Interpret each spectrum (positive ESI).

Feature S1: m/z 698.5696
{"mz": [159.1172, 185.1300, 201.1678, 279.2626, 285.2400, 293.2231, 311.2353, 313.2734, 339.2958, 351.2928, 353.3044, 381.2991, 385.2733, 407.3237, 425.3254, 521.1440, 549.4868, 551.5038, 577.5131, 579.5267, 594.1522, 594.1813, 638.1552, 663.5352, 663.5790, 680.6408, 681.5416, 698.5748], "intensity": [1, 1, 2, 1, 2, 3, 4, 2, 2, 1, 49, 2, 7, 2, 5, 2, 16, 2, 11, 3, 1, 1, 14, 12, 2, 2, 13, 100], "ion": ["", "", "", "", "", "", "", "C19H37O3+", "", "", "C22H41O3+", "C23H41O4+", "C25H37O3+", "", "C25H45O5+", "", "C35H65O4+", "C35H67O4+", "", "", "", "", "", "C44H71O4+", "", "", "", "precursor"]}
Annotation: DG 19:1_22:6, C44H72O5, [M+NH4]+; diacylglycerol by its class-specific fragments. Elutes at 466 s.

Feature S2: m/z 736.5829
{"mz": [131.0850, 184.0730, 185.0745, 227.1804, 293.2238, 295.2464, 311.2394, 313.2565, 317.2863, 385.2766, 387.2902, 389.3047, 391.3217, 393.3392, 415.3214, 419.3044, 419.3203, 421.3319, 437.3263, 439.3443, 463.3437, 465.3626, 573.4891, 575.5029, 601.5204, 701.5535, 719.5640, 736.5869], "intensity": [1, 4, 1, 1, 2, 1, 3, 1, 1, 5, 2, 5, 22, 1, 1, 1, 1, 1, 1, 2, 5, 2, 1, 5, 7, 7, 12, 100], "ion": ["", "C9H12O4+•", "", "", "", "", "", "", "", "C28H35N+•", "C25H39O3+", "C25H41O3+", "C25H43O3+", "", "", "", "", "C26H45O4+", "C26H45O5+", "C26H47O5+", "C28H47O5+", "", "", "C37H67O4+", "C39H69O4+", "C47H73O4+", "C47H75O5+", "precursor"]}
Annotation: Composition C47H78NO5+; not identified further. (p = 0.97). Elutes at 467 s.

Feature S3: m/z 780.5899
{"mz": [184.0738, 294.3161, 307.2993, 361.2747, 389.3059, 392.2933, 420.3245, 512.3151, 597.4830, 601.5176, 603.5320, 639.5717, 721.4736, 762.5839, 780.5894], "intensity": [4, 1, 1, 6, 26, 12, 4, 2, 1, 5, 1, 11, 2, 1, 100], "ion": ["C5H15NO4P+", "", "C21H39O+", "C23H37O3+", "C25H41O3+", "C20H43NO4P+", "C22H47NO4P+", "C27H47NO6P+", "", "C39H69O4+", "", "C43H75O3+", "", "C45H81NO6P+", "precursor"]}
Annotation: Composition C45H83NO7P+; not identified further. Likely class: Glycerophospholipids. (p = 1.00). Elutes at 467 s.

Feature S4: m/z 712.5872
{"mz": [135.1168, 241.1949, 255.2114, 265.2530, 321.2586, 337.2729, 339.2887, 413.3057, 415.3204, 677.5502, 695.5602, 712.5861], "intensity": [2, 4, 3, 3, 7, 6, 100, 32, 2, 23, 57, 76], "ion": ["", "C18H25+", "", "", "C24H33+", "C21H37O3+", "C21H39O3+", "C27H41O3+", "", "C45H73O4+", "C45H75O5+", "precursor"]}
Annotation: Level 3: DG 18:1_24:6 | C45H74O5 | [M+NH4]+. Elutes at 468 s.

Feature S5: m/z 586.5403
{"mz": [239.2372, 257.2482, 313.2734, 551.5018, 569.5150, 586.5404], "intensity": [4, 3, 100, 83, 8, 15], "ion": ["", "", "C19H37O3+", "C35H67O4+", "C35H69O5+", "precursor"]}
Annotation: DG 16:0_16:0, C35H68O5, [M+NH4]+; diacylglycerol by its class-specific fragments. Elutes at 470 s.

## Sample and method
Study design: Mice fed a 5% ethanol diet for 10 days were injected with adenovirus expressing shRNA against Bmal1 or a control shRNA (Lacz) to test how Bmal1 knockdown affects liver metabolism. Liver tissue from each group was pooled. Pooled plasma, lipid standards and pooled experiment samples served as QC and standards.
Run details: run type: pooled QC; method: positive mode
Study: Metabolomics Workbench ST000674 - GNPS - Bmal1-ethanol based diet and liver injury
